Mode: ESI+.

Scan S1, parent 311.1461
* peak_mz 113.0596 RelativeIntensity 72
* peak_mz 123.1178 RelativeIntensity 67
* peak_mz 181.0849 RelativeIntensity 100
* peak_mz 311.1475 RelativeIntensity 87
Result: Composition C14H24NaO6+; not identified further. Another ion of the same compound would help confirm this. Retention 0.5 min. Energy setting: 30.
Peaks: 113.0596 C6H9O2+; 181.0849 C10H13O3+; 311.1475 precursor

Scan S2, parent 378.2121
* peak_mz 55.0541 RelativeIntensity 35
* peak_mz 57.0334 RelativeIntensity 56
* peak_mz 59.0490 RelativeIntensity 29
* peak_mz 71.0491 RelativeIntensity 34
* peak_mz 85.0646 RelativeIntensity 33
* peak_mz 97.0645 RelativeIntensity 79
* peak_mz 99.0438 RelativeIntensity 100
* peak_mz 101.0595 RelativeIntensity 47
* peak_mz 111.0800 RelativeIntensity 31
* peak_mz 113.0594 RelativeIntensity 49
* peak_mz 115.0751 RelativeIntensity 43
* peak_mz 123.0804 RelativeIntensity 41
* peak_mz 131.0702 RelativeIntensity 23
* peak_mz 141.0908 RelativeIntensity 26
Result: Composition C17H32NO8+; not identified further. Retention 0.5 min. Energy setting: 30.
Peaks: 55.0541 C4H7+; 57.0334 C3H5O+; 59.0490 C3H7O+; 71.0491 C4H7O+; 85.0646 C5H9O+; 97.0645 C6H9O+; 99.0438 C5H7O2+; 101.0595 C5H9O2+; 111.0800 C7H11O+; 113.0594 C6H9O2+; 115.0751 C6H11O2+; 123.0804 C8H11O+; 131.0702 C6H11O3+; 141.0908 C8H13O2+

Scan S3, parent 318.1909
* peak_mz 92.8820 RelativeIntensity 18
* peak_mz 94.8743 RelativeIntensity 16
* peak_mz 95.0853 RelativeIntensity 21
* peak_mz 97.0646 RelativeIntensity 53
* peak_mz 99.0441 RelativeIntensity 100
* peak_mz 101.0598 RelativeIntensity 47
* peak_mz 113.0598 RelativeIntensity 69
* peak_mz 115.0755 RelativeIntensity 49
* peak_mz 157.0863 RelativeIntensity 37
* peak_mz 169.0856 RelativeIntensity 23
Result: Likely formula C15H24O6 ([M+NH4]+, ion C15H28NO6+). Retention 0.5 min. Energy setting: 30.
Peaks: 95.0853 C7H11+; 97.0646 C6H9O+; 99.0441 C5H7O2+; 101.0598 C5H9O2+; 113.0598 C6H9O2+; 115.0755 C6H11O2+; 157.0863 C8H13O3+; 169.0856 C9H13O3+

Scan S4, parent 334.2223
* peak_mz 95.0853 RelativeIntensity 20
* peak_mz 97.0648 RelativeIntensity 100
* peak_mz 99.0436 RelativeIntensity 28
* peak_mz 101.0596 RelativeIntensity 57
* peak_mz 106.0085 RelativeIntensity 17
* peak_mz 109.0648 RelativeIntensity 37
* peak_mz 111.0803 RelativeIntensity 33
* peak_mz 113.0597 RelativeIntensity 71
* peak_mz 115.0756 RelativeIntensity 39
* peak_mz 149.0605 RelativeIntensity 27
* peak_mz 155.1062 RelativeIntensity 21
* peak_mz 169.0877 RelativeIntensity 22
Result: Composition C16H32NO6+; not identified further. Retention 0.5 min. Energy setting: 30.
Peaks: 95.0853 C7H11+; 97.0648 C6H9O+; 99.0436 C5H7O2+; 101.0596 C5H9O2+; 109.0648 C7H9O+; 111.0803 C7H11O+; 113.0597 C6H9O2+; 115.0756 C6H11O2+; 155.1062 C9H15O2+; 169.0877 C12H11N+•

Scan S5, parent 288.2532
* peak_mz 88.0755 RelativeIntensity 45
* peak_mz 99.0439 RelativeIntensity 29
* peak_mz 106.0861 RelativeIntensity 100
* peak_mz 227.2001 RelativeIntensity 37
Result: [M+H]+ of C16H33NO3: Lauryl diethanolamide, CCCCCCCCCCCC(=O)N(CCO)CCO, or an isomer much like it. Likely class: Fatty Acyls. Retention 0.5 min. Energy setting: 30.
Candidates for C16H33NO3 [M+H]+, with the chance of each: Lauryl diethanolamide, CCCCCCCCCCCC(=O)N(CCO)CCO: 0.16; other: 0.84
Peaks: 88.0755 C4H10NO+; 99.0439 C5H7O2+; 106.0861 C4H12NO2+; 227.2001 C14H27O2+ (loss of C2H7NO)

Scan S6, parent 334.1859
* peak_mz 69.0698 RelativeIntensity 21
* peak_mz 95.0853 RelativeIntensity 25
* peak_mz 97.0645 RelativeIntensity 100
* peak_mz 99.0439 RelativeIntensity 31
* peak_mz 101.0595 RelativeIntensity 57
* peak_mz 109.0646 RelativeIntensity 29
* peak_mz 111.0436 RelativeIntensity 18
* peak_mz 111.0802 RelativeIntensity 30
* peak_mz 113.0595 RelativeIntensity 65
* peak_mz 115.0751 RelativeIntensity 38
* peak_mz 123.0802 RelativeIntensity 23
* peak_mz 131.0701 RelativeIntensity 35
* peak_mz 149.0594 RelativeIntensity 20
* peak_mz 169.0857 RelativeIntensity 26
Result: Composition C15H28NO7+; not identified further. Retention 0.5 min. Energy setting: 30.
Peaks: 69.0698 C5H9+; 95.0853 C7H11+; 97.0645 C6H9O+; 99.0439 C5H7O2+; 101.0595 C5H9O2+; 109.0646 C7H9O+; 111.0436 C6H7O2+; 111.0802 C7H11O+; 113.0595 C6H9O2+; 115.0751 C6H11O2+; 123.0802 C8H11O+; 131.0701 C6H11O3+; 149.0594 C9H9O2+; 169.0857 C9H13O3+

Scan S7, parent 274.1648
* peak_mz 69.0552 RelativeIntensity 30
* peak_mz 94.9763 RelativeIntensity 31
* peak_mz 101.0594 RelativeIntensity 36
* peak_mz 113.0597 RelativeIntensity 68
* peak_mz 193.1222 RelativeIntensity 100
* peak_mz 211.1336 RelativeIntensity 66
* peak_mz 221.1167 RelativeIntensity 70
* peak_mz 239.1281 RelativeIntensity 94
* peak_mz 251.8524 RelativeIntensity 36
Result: Likely formula C13H20O5 ([M+NH4]+, ion C13H24NO5+). Retention 0.6 min. Energy setting: 30.
Peaks: 101.0594 C5H9O2+; 113.0597 C6H9O2+; 193.1222 C12H17O2+ (loss of CH7NO3); 221.1167 C13H17O3+ (loss of 2 H2O + NH3); 239.1281 C13H19O4+ (loss of H2O + NH3)

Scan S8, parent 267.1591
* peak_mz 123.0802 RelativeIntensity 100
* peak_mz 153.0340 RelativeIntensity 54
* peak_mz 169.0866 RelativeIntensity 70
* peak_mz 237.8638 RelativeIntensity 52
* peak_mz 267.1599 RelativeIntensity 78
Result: Composition C15H23O4+; not identified further. Retention 0.6 min. Energy setting: 30.
Peaks: 123.0802 C8H11O+; 169.0866 C9H13O3+ (loss of C6H10O); 267.1599 precursor

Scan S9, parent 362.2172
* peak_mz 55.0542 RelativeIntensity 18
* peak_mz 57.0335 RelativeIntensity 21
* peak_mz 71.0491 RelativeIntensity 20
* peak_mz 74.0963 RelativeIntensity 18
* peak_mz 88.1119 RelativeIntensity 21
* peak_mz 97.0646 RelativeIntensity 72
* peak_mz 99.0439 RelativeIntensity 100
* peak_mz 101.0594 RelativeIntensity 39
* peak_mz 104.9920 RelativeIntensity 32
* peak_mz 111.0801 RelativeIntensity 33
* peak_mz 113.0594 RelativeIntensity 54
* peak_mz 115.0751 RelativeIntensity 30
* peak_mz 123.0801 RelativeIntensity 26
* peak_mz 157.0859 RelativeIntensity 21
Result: Composition C17H32NO7+; not identified further. Retention 0.6 min. Energy setting: 30.
Peaks: 55.0542 C4H7+; 57.0335 C3H5O+; 71.0491 C4H7O+; 97.0646 C6H9O+; 99.0439 C5H7O2+; 101.0594 C5H9O2+; 111.0801 C7H11O+; 113.0594 C6H9O2+; 115.0751 C6H11O2+; 123.0801 C8H11O+; 157.0859 C8H13O3+

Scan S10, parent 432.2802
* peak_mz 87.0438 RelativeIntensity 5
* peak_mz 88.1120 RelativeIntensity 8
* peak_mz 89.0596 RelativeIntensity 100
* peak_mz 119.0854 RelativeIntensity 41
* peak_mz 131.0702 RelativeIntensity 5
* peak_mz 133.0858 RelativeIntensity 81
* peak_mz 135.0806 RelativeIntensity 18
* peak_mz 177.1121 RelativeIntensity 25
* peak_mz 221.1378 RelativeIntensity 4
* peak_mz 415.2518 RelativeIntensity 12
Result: [M+NH4]+ of C18H38O10: Nonaethylene glycol, OCCOCCOCCOCCOCCOCCOCCOCCOCCO. Retention 0.6 min. Energy setting: 30.
Candidates for C18H38O10 [M+NH4]+, with the chance of each: Nonaethylene glycol, OCCOCCOCCOCCOCCOCCOCCOCCOCCO: 0.91; other: 0.09
Peaks: 87.0438 C4H7O2+; 89.0596 C4H9O2+ from *CCOCCO; 119.0854 C9H11+; 131.0702 C6H11O3+; 133.0858 C6H13O3+ from *CCOCCOCCO; 135.0806 C9H11O+; 177.1121 C8H17O4+ from *CCOCCOCCOCCO

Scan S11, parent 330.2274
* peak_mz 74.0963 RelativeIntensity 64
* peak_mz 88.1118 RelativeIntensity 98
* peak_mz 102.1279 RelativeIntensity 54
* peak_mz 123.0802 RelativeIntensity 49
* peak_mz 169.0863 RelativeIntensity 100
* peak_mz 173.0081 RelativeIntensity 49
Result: Composition C17H32NO5+; not identified further. Retention 0.6 min. Energy setting: 30.
Peaks: 123.0802 C8H11O+; 169.0863 C9H13O3+

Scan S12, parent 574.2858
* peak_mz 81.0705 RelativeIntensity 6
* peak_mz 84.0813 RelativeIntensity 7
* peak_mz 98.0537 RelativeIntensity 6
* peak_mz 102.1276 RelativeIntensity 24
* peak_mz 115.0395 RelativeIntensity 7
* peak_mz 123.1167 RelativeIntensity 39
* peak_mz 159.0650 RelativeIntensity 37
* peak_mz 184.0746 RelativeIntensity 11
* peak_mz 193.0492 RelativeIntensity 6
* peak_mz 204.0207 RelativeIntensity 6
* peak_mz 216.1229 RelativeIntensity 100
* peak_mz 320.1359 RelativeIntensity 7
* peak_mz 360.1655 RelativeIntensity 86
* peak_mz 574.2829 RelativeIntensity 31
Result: Tentative composition C27H44NO12+. Retention 0.7 min. Energy setting: 30.
Peaks: 81.0705 C6H9+; 84.0813 C5H10N+; 102.1276 C6H16N+; 115.0395 C5H7O3+; 123.1167 C9H15+; 159.0650 C7H11O4+; 184.0746 C12H10NO+; 193.0492 C10H9O4+; 216.1229 C10H18NO4+; 360.1655 C16H26NO8+; 574.2829 precursor

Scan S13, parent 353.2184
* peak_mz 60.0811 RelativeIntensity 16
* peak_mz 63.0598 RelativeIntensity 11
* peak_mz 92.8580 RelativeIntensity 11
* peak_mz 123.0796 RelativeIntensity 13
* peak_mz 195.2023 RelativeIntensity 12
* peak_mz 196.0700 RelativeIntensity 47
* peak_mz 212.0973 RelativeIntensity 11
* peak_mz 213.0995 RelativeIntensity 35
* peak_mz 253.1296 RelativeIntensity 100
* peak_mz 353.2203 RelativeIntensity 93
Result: Not annotated. Retention 0.7 min. Energy setting: 30.

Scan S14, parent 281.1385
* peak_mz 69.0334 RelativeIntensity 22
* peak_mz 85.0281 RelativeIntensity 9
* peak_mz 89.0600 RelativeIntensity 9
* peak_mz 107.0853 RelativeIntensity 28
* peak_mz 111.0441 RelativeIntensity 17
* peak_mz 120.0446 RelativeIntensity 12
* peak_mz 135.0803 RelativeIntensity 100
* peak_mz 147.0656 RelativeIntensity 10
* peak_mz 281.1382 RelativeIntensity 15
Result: Composition C15H21O5+; not identified further. Retention 0.7 min. Energy setting: 30.
Candidates for C15H22O6 [M+H-H2O]+, with the chance of each: Cc1ccc(C2OC(CO)C(O)C(C(O)CO)O2)cc1C: 0.27; Cc1ccc(C2OCC(O)C(C(O)C(O)CO)O2)cc1C: 0.09; Cc1ccc(C2OCC(O)C(C(O)C(O)CO)O2)c(C)c1: 0.07; other: 0.57
Peaks: 69.0334 C4H5O+; 85.0281 C4H5O2+; 89.0600 C4H9O2+; 107.0853 C8H11+; 111.0441 C6H7O2+; 135.0803 C9H11O+; 147.0656 C6H11O4+; 281.1382 precursor

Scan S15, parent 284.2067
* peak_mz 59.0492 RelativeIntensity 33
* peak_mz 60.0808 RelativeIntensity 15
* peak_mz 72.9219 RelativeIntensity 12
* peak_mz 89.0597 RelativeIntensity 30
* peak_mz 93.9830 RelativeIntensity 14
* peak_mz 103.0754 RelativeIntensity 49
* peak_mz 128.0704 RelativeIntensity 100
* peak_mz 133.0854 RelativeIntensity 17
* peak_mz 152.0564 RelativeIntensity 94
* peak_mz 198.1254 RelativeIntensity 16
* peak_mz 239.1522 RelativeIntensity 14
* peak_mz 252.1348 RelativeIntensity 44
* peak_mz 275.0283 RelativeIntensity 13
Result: Composition C12H30NO6+; not identified further. Likely class: Organooxygen compounds. Retention 0.7 min. Energy setting: 30.
Peaks: 59.0492 C3H7O+; 89.0597 C4H9O2+; 103.0754 C5H11O2+; 133.0854 C6H13O3+

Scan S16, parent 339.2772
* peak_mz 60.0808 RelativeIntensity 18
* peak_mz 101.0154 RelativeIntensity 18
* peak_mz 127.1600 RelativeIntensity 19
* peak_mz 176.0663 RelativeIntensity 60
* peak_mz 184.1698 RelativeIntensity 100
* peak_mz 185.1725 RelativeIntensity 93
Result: No confident match or formula. Retention 0.7 min. Energy setting: 30.

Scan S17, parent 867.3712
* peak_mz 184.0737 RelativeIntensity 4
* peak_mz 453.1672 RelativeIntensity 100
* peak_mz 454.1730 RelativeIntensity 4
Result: Unknown. Retention 0.8 min. Energy setting: 30.

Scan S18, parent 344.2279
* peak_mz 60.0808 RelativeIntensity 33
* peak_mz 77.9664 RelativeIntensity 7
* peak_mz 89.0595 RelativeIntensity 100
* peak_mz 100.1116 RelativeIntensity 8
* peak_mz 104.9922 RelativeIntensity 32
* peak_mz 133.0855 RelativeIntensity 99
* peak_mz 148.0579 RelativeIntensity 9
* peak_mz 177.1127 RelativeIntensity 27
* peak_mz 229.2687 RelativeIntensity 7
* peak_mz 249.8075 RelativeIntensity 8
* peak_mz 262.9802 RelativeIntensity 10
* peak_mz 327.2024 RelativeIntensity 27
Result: Composition C14H34NO8+; not identified further. Retention 0.8 min. Energy setting: 30.
Peaks: 89.0595 C4H9O2+; 133.0855 C6H13O3+; 177.1127 C8H17O4+

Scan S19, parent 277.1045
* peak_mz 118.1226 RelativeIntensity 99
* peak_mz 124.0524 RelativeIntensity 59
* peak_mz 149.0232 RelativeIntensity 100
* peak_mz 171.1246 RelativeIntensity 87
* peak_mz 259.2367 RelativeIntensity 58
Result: Not annotated. Retention 0.8 min. Energy setting: 30.

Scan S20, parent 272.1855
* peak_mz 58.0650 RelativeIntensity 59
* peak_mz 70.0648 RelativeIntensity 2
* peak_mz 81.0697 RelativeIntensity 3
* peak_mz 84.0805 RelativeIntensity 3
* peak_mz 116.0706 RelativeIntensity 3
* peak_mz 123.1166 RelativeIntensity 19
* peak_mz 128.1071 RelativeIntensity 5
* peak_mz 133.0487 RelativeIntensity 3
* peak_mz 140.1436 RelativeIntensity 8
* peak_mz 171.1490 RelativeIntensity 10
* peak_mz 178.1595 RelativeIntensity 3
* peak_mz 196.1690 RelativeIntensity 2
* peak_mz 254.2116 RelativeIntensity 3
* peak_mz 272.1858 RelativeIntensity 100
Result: Likely formula C14H25NO4 ([M+H]+, ion C14H26NO4+). Likely class: Fatty Acyls. Retention 0.8 min. Energy setting: 30.
Candidates for C14H25NO4 [M+H]+, with the chance of each: COC(=O)CCC(=O)OC1CC(C)(C)NC(C)(C)C1: 0.25; CC1(C)CC(OC(=O)CCCC(=O)O)CC(C)(C)N1: 0.23; CC(CC(=O)OC1CC(C)(C)NC(C)(C)C1)C(=O)O: 0.04; other: 0.48
Peaks: 58.0650 C3H8N+; 81.0697 C6H9+; 84.0805 C5H10N+; 116.0706 C5H10NO2+; 123.1166 C9H15+; 128.1071 C7H14NO+; 133.0487 C5H9O4+; 140.1436 C9H18N+; 178.1595 C12H20N+ (loss of C2H6O4); 272.1858 precursor

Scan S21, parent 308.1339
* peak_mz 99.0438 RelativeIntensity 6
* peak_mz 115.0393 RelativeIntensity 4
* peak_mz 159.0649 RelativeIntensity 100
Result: Likely formula C12H18O8 ([M+NH4]+, ion C12H22NO8+). Retention 0.8 min. Energy setting: 30.
Candidates for C12H18O8 [M+NH4]+, with the chance of each: 2,3-diacetyloxypropyl 2-acetyloxypropanoate, CC(=O)OCC(COC(=O)C(C)OC(C)=O)OC(C)=O: 0.11; 2-(3-acetyloxypropanoyloxy)ethyl 3-acetyloxypropanoate, CC(=O)OCCC(=O)OCCOC(=O)CCOC(C)=O: 0.08; CC(=O)OCC(COC(C)=O)OC(=O)C(C)OC(C)=O (in silico): 0.03; 5-(1,3-diacetyloxypropan-2-yloxy)-5-oxopentanoic acid, CC(=O)OCC(COC(C)=O)OC(=O)CCCC(=O)O: 0.03; other: 0.75
Peaks: 99.0438 C5H7O2+; 159.0649 C7H11O4+

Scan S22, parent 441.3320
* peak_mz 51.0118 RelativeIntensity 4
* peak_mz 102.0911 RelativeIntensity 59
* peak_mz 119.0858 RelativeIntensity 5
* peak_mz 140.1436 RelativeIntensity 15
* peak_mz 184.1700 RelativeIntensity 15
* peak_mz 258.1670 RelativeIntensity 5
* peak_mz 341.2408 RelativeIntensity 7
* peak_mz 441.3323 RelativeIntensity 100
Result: Likely formula C24H44N2O5 ([M+H]+, ion C24H45N2O5+). Likely class: Piperidines. Retention 0.8 min. Energy setting: 30.
Candidates for C24H44N2O5 [M+H]+, with the chance of each: CC1(C)CC(OC(=O)CCC(=O)OC2CC(C)(C)N(CCO)C(C)(C)C2)CC(C)(C)N1 (in silico): 0.12; other: 0.88
Peaks: 102.0911 C5H12NO+; 119.0858 C9H11+; 140.1436 C9H18N+; 184.1700 C11H22NO+; 441.3323 precursor

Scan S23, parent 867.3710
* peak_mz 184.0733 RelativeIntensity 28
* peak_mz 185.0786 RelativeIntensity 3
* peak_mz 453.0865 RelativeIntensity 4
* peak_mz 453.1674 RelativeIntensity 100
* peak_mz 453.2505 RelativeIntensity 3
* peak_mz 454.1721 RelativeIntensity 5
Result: Not annotated. Retention 0.9 min. Energy setting: 30.

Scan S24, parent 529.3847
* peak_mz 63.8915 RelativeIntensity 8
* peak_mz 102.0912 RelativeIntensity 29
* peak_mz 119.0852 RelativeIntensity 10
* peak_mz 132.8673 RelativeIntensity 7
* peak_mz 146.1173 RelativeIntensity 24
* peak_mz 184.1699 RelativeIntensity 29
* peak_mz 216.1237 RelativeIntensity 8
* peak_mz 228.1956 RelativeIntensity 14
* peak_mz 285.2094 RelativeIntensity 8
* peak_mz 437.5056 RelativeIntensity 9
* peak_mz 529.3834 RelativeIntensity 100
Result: Composition C28H53N2O7+; not identified further. Retention 0.9 min. Energy setting: 30.
Peaks: 102.0912 C5H12NO+; 119.0852 C9H11+; 146.1173 C7H16NO2+; 184.1699 C11H22NO+; 216.1237 C10H18NO4+; 228.1956 C13H26NO2+; 529.3834 precursor

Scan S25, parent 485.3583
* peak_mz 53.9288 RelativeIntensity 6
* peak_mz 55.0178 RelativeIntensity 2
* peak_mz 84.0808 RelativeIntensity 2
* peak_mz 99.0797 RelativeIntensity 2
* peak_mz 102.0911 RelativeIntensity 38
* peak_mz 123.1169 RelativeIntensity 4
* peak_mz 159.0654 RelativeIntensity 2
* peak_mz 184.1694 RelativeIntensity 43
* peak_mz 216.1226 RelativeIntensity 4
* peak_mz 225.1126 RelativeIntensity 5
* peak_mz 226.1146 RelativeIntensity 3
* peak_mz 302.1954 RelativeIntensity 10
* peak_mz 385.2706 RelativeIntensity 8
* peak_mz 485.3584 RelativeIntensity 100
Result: Likely formula C26H48N2O6 ([M+H]+, ion C26H49N2O6+). Likely class: Piperidines. Retention 0.9 min. Energy setting: 30.
Candidates for C26H48N2O6 [M+H]+, with the chance of each: CC1(C)CC(OC(=O)CCC(=O)OC2CC(C)(C)N(CCO)C(C)(C)C2)CC(C)(C)N1CCO: 0.49; CCON1C(C)(C)CC(OC(=O)CCC(=O)OC2CC(C)(C)N(OCC)C(C)(C)C2)CC1(C)C: 0.05; other: 0.46
Peaks: 55.0178 C3H3O+; 84.0808 C5H10N+; 99.0797 C6H11O+; 102.0911 C5H12NO+; 123.1169 C9H15+; 159.0654 C7H11O4+; 184.1694 C11H22NO+; 216.1226 C10H18NO4+; 225.1126 C12H17O4+; 302.1954 C15H28NO5+; 485.3584 precursor

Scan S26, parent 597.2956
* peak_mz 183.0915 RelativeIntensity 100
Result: Unassigned. Retention 0.9 min. Energy setting: 30.

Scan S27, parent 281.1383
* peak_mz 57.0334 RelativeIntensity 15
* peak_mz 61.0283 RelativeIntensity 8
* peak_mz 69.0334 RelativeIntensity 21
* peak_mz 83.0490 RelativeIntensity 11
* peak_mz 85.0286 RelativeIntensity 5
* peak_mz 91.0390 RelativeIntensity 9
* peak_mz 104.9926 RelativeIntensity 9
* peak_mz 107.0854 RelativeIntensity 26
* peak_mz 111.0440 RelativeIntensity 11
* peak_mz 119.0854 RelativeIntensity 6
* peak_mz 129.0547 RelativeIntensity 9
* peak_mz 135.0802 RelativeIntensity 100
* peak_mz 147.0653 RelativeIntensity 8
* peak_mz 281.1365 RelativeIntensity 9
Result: Composition C15H21O5+; not identified further. Retention 0.9 min. Energy setting: 30.
Candidates for C15H22O6 [M+H-H2O]+, with the chance of each: Cc1ccc(C2OC(CO)C(O)C(C(O)CO)O2)cc1C: 0.27; Cc1ccc(C2OCC(O)C(C(O)C(O)CO)O2)cc1C: 0.09; Cc1ccc(C2OCC(O)C(C(O)C(O)CO)O2)c(C)c1: 0.07; other: 0.57
Peaks: 57.0334 C3H5O+; 61.0283 C2H5O2+; 69.0334 C4H5O+; 83.0490 C5H7O+; 85.0286 C4H5O2+; 91.0390 C3H7O3+; 107.0854 C8H11+; 111.0440 C6H7O2+; 119.0854 C9H11+; 129.0547 C6H9O3+; 135.0802 C9H11O+; 147.0653 C6H11O4+; 281.1365 precursor

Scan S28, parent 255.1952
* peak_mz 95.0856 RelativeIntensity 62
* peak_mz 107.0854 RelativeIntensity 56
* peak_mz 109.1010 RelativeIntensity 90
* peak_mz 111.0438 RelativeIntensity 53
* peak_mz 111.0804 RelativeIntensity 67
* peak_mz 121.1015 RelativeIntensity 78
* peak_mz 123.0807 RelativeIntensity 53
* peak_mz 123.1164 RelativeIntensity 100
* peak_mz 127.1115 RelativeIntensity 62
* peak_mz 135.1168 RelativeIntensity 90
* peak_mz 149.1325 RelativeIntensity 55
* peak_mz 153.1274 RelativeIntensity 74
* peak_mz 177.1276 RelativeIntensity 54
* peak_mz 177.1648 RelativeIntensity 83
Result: Likely formula C15H26O3 ([M+H]+, ion C15H27O3+). Retention 0.9 min. Energy setting: 30.
Candidates for C15H26O3 [M+H]+, with the chance of each: 6-Acetoxydihydrotheaspirane, CC(=O)OC1(C)CCCC(C)(C)C12CCC(C)O2: 0.12; other: 0.88
Peaks: 95.0856 C7H11+; 107.0854 C8H11+; 109.1010 C8H13+; 111.0438 C6H7O2+; 111.0804 C7H11O+; 121.1015 C9H13+; 123.0807 C8H11O+; 123.1164 C9H15+; 127.1115 C8H15O+; 135.1168 C10H15+; 149.1325 C11H17+; 153.1274 C10H17O+; 177.1276 C12H17O+ (loss of C3H10O2)

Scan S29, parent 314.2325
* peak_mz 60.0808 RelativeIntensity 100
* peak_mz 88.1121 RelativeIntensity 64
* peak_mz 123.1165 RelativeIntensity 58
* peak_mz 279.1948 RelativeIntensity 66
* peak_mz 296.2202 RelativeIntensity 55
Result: Composition C17H32NO4+; not identified further. Retention 0.9 min. Energy setting: 30.
Peaks: 60.0808 C3H10N+; 88.1121 C5H14N+; 123.1165 C9H15+; 279.1948 C17H27O3+ (loss of H2O + NH3)

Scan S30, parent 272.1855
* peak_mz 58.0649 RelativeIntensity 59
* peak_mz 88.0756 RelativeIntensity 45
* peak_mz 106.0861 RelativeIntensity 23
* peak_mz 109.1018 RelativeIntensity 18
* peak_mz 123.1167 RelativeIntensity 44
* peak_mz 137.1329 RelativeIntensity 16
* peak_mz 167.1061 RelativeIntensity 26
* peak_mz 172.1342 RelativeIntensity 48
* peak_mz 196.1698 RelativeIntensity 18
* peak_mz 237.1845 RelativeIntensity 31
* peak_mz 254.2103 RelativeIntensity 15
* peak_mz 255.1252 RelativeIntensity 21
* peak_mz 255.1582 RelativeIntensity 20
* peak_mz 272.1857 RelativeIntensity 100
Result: Composition C14H26NO4+; not identified further. Retention 0.9 min. Energy setting: 30.
Peaks: 58.0649 C3H8N+; 88.0756 C4H10NO+; 106.0861 C4H12NO2+; 109.1018 C8H13+; 123.1167 C9H15+; 137.1329 C10H17+; 167.1061 C10H15O2+; 196.1698 C12H22NO+ (loss of C2H4O3); 255.1582 C14H23O4+ (loss of NH3); 272.1857 precursor

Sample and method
Species: Caenorhabditis elegans
Mass spectrometer: Thermo Orbitrap ID-X Tribrid
Study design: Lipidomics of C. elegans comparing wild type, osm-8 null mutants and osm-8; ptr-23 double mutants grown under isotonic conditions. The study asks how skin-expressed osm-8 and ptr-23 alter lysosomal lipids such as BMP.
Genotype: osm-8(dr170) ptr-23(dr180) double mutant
Time: day 1 adult
Method: positive mode lipidomics, C18
Medium: NGM plates with OP50, 51 mM NaCl
Material: whole worms (day 1 adults)
Study: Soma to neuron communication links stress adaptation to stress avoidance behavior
